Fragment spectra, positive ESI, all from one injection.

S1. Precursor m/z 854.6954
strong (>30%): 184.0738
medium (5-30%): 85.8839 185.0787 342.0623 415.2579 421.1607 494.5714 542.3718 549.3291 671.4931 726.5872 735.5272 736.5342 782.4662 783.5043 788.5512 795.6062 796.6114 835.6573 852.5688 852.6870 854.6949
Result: Main product ions: 415.2579 C22H40O5P+, 184.0738 C5H15NO4P+. Lipid: PC O-42:3 (C50H96NO7P, [M+H]+). Sum composition; the individual chains are not resolved. Retention time: 9.3 min.

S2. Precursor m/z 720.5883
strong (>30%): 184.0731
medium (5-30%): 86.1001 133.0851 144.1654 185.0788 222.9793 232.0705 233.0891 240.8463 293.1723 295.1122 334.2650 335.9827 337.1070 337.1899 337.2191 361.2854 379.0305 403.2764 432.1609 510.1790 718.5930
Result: ether phosphatidylcholine; PC O-32:0; C40H82NO7P; [M+H]+. Retention time: 8.2 min.

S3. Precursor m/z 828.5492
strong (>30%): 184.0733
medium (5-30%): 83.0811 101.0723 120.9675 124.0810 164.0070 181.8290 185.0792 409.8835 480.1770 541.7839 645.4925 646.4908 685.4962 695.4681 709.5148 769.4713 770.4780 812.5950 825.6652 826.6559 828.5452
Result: Fragment formulas: 770.4780 C44H69NO8P+, 184.0733 C5H15NO4P+. Lipid: PC 40:9 (C48H78NO8P, [M+H]+). Retention time: 8.7 min.

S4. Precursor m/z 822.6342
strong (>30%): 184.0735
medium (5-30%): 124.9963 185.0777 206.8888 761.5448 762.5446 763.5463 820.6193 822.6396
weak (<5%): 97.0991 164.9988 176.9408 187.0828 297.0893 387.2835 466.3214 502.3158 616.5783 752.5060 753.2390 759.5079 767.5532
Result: Lipid: PC O-40:5 (C48H88NO7P, [M+H]+). Retention time: 9.2 min.

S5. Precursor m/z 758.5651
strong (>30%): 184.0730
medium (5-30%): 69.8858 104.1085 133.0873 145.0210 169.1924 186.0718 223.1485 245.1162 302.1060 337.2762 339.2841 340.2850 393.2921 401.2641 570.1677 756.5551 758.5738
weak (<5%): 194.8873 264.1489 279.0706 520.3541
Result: Main product ions: 401.2641 C18H42O7P+, 223.1485 C17H19+, 184.0730 C5H15NO4P+. Lipid: PC 34:2 (C42H80NO8P, [M+H]+). Only the total of carbons and double bonds is known. Retention time: 10.4 min.

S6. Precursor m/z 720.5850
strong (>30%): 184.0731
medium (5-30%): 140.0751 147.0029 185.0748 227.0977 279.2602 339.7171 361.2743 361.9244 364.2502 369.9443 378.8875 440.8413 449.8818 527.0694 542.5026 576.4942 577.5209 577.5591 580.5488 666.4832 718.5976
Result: Fragment formulas: 361.2743 C23H37O3+, 184.0731 C5H15NO4P+. Level 3: PC O-32:0 | C40H82NO7P | [M+H]+. Retention time: 13.3 min.

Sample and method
Sample origin: Homo sapiens
Instrument: maXis
Material: sputum
Method: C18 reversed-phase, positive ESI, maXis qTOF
Data set: Cross Sectional CF Sputum Samples
Keywords: cystic fibrosis, sputum
Accession: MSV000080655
